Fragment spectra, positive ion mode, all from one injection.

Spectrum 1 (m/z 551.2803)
Major, over 20%: 201.124 [C9H17N2O3+], 306.143, 229.118 [C10H17N2O4+], 369.178 [C16H25N4O6+ (loss of C9H14N2O2)], 323.170 [C14H27O8+], 386.200 | Moderate, 5 to 20%: 534.252, 467.252, 113.069, 215.139 [C10H19N2O3+], 307.145, 202.128, 508.275 [C24H38N5O7+ (loss of HNCO)], 187.105, 401.703, 228.133, 324.155 [C15H22N3O5+], 254.151 [C12H20N3O3+], 467.752, 289.113 [C10H17N4O6+], 325.186, 115.087 [C5H11N2O+], 120.080 [C8H10N+], 129.102 [C6H13N2O+], 493.208, 325.152, 86.096 [C5H12N+], 187.142, 166.086 [C9H12NO2+], 136.075 [C8H10NO+], 158.095, 203.131, 143.118 [C7H15N2O+], 183.116, 207.113 [C11H15N2O2+], 246.145 [C10H20N3O4+]
Assignment: Ion C25H39N6O8+, likely [M+H]+ of C25H38N6O8; structure open. Observed at 217 s.

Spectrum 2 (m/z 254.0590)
Major, over 20%: 108.044 [C6H6NO+ (loss of C4H6N2O2S)], 92.050 [C6H6N+ (loss of C4H6N2O3S)], 93.056 | Moderate, 5 to 20%: 146.070, 156.014, 109.048, 80.051, 99.053, 160.088 [C9H10N3+ (loss of CH2O3S)], 147.084, 107.060 [C6H7N2+ (loss of C4H5NO3S)], 110.062 | Minor, up to 5%: 131.062, 143.057, 161.092, 89.041, 156.039, 81.055, 105.047, 122.005
Assignment: Ion C10H12N3O3S+, likely [M+H]+ of C10H11N3O3S; structure open. Likely class: Benzene and substituted derivatives. Observed at 222 s.

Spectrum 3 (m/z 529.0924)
Major, over 20%: 276.041 | Moderate, 5 to 20%: 215.140, 277.045, 120.080 [C8H10N+] | Minor, up to 5%: 86.097 [C5H12N+], 171.113 [C8H15N2O2+], 278.041, 279.126, 129.105, 229.149, 143.122, 197.130, 84.082, 228.130, 121.086, 294.054, 132.105, 300.150, 331.164, 254.060, 314.142, 199.072, 173.128, 235.105
Assignment: Ion C20H22N6NaO6S2+, likely [2M+Na]+ of C10H11N3O3S; structure open. Likely class: Benzene and substituted derivatives. Another ion of the same compound would help confirm this. Observed at 223 s.

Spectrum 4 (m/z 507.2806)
Major, over 20%: 201.123 [C9H17N2O3+], 229.118 [C10H17N2O4+], 86.095 [C5H12N+], 279.172 [C18H21N3+•] | Moderate, 5 to 20%: 202.126, 166.090, 129.100, 120.083, 396.155, 235.110, 330.046, 286.978, 345.192, 440.155, 116.072 | Minor, up to 5%: 138.089, 259.120, 276.130, 130.045, 263.102 [C13H15N2O4+], 110.068, 338.125, 253.083 [C11H13N2O5+], 269.100, 297.182 [C15H25N2O4+], 373.180, 468.217, 253.194 [C19H25+], 264.100, 375.131, 395.483, 439.223, 373.681, 256.148, 179.119, 132.103
Assignment: Ion formula C25H39N4O7+; adduct and structure open. Observed at 250 s.
Possible structures for C25H38N4O7 [M+H]+ (probability): CC(C)CC(NC(=O)C(NC(=O)C(N)CCC(=O)O)C(C)C)C(=O)NC(Cc1ccccc1)C(=O)O (0.20) | CCC(C)C(NC(=O)C(NC(=O)C(N)CCC(=O)O)C(C)C)C(=O)NC(Cc1ccccc1)C(=O)O (in silico) (0.03) | none of these (0.77)

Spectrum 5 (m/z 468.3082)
Major, over 20%: 184.073 | Moderate, 5 to 20%: 125.000 [C2H6O4P+], 185.076, 235.098, 448.667, 110.067, 372.013, 229.224, 264.953, 207.095, 278.922, 231.115 [C11H20O3P+], 272.940, 285.241, 409.936, 137.103, 318.955, 376.824, 232.932, 255.945, 332.158, 283.274, 322.309 [C21H40NO+ (loss of CH7O6P)], 339.983, 295.956 | Minor, up to 5%: 357.163, 287.166, 250.009
Assignment: Ion formula C22H47NO7P+; adduct and structure open. Likely class: Glycerophospholipids. Observed at 359 s.

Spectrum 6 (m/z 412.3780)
Major, over 20%: 255.232 [C16H31O2+ (loss of C9H19NO)], 312.287, 102.092 [C5H12NO+], 412.377 [C25H50NO3+ (precursor)] | Moderate, 5 to 20%: 256.234, 163.019, 95.085 [C7H11+], 337.203, 338.205, 216.980, 238.015, 181.095, 189.195, 402.172, 84.083, 97.029 [C5H5O2+] | Minor, up to 5%: 173.988, 182.987, 323.224, 410.220, 157.018, 131.071 [C6H11O3+], 201.049, 233.100, 317.155, 321.223, 369.005, 255.267, 359.258, 313.293, 293.062, 339.222, 152.982, 169.052, 206.930, 256.202
Assignment: Ion formula C25H50NO3+; adduct and structure open. Observed at 433 s.

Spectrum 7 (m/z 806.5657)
Major, over 20%: 184.072 | Moderate, 5 to 20%: 747.483, 806.569 [C46H81NO8P+ (precursor)], 185.080, 804.534, 183.106, 362.265, 618.517, 252.169, 137.128, 361.268, 305.125, 553.301, 467.263, 761.607, 363.297, 696.536, 326.025, 399.270 [C29H35O+], 263.089 [C7H20O8P+], 786.569, 186.073, 313.218 [C21H29O2+], 632.428 [C33H63NO8P+ (loss of C13H18)], 287.237 [C20H31O+], 385.293, 634.194, 506.354, 749.517, 601.311, 748.506, 420.314, 446.367, 309.359, 778.993, 418.304
Assignment: phosphatidylcholine; PC 38:6; C46H80NO8P; [M+H]+. Observed at 448 s.

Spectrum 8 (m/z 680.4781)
Major, over 20%: 184.074, 607.389 [C38H56O4P+ (loss of C4H11N)], 495.264 [C30H40O4P+ (loss of C12H27N)], 551.326, 663.454 [C42H64O4P+ (loss of NH3)], 664.453 | Moderate, 5 to 20%: 608.395, 185.080, 552.330, 439.197, 496.263 [C29H39NO4P+ (loss of C13H28)], 478.331, 337.199, 138.056, 184.139 | Minor, up to 5%: 609.385, 184.112 [C13H14N+], 325.207, 463.347, 476.329 [C28H47NO3P+], 231.123, 493.390, 553.341, 122.106, 621.414, 342.136, 321.241, 321.275, 320.199, 678.465, 677.431, 374.274, 551.469, 335.215, 665.454, 355.238
Assignment: Ion formula C42H67NO4P+; adduct and structure open. Observed at 513 s.

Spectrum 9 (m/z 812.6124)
Major, over 20%: 184.073, 812.612 [C46H87NO8P+ (precursor)] | Moderate, 5 to 20%: 753.538, 146.982, 629.546, 810.597, 607.565 [C39H75O4+] | Minor, up to 5%: 754.541, 185.075, 627.529, 630.549, 751.524, 755.502, 808.573, 809.580, 753.472, 757.507, 86.097
Assignment: Ion C46H87NO8P+, likely [M+H]+ of C46H86NO8P; structure open. Likely class: Glycerophospholipids. Observed at 544 s.

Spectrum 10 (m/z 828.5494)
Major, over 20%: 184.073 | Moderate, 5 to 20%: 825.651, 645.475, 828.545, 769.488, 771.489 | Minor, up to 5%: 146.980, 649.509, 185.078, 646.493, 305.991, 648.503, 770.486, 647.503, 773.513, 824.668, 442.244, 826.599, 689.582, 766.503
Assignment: Ion formula C46H80NNaO8P+; adduct and structure open. Likely class: Glycerophospholipids. Another ion of the same compound would help confirm this. Observed at 579 s.

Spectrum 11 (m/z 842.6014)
Major, over 20%: 184.073, 842.600 [C48H86NNaO7P+ (precursor)], 785.540 | Moderate, 5 to 20%: 783.541, 838.662, 781.504, 787.544, 146.989, 307.298 [C19H40NaO+], 185.076, 839.569, 86.092, 784.528 [C44H76NNaO7P+ (loss of C4H10)], 179.074 | Minor, up to 5%: 659.534, 840.571, 839.628, 784.611, 638.563, 782.523, 838.618, 387.270, 663.555, 825.657, 237.154, 840.629, 640.586, 657.532, 798.491, 633.569, 639.488, 145.096, 193.088, 533.432, 603.550, 660.552
Assignment: Ion formula C48H86NNaO7P+; adduct and structure open. Likely class: Glycerophospholipids. Another ion of the same compound would help confirm this. Observed at 592 s.

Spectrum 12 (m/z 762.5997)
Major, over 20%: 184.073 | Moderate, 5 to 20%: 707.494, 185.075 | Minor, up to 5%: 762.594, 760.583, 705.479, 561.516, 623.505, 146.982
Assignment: [M+H]+ of PC 34:0, C42H84NO8P. Observed at 611 s.

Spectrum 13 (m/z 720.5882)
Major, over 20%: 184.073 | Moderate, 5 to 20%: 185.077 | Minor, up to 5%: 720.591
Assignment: [M+H]+ of PC O-32:0, C40H82NO7P. Observed at 660 s.

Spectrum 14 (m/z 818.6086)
Major, over 20%: 184.073, 818.609 [C48H85NO7P+ (precursor)], 185.079 | Moderate, 5 to 20%: 757.506, 760.555, 816.577, 759.522, 761.543, 814.634, 757.570, 164.006, 762.554, 754.547, 146.988, 719.504, 615.565, 763.545, 177.109, 147.989, 623.487, 725.722, 759.018, 637.544, 636.423, 759.654, 635.533, 759.592, 762.600 | Minor, up to 5%: 611.551 [C38H76O3P+], 816.652, 631.546 [C44H71O2+ (loss of C4H14NO5P)], 756.550, 145.099, 323.137, 710.524, 755.513
Assignment: Level 3: PC O-40:7 | C48H84NO7P | [M+H]+. Observed at 674 s.

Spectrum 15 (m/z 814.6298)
Major, over 20%: 184.073 | Moderate, 5 to 20%: 812.606, 146.983 [C4H4O4P+], 811.599, 627.530, 810.594, 814.627 [C46H89NO8P+ (precursor)], 751.519, 630.547 [C40H72NO4+ (loss of C6H17O4P)] | Minor, up to 5%: 628.541 [C37H75NO4P+ (loss of C9H14O4)], 185.076, 633.535 [C40H74O3P+ (loss of C6H15NO5)], 607.565 [C39H75O4+], 757.509, 86.098, 811.654, 104.107, 759.549, 605.550, 295.090, 184.235, 147.082, 754.561, 164.031, 164.953, 98.986, 609.565, 673.520, 752.534, 759.482, 795.593, 755.516, 550.412, 675.540, 467.250, 120.963
Assignment: Ion C46H89NO8P+, likely [M+H]+ of C46H88NO8P; structure open. Likely class: Glycerophospholipids. Observed at 680 s.

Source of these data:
Species: Homo sapiens
MS platform: maXis
Run details: method: Bruker maXis Impact II, C18 reversed-phase LC-MS/MS; material: sputum; extract: ethyl acetate and methanol; clinical group: cystic fibrosis
Title: Longitudinal CF Sputum Samples
Repository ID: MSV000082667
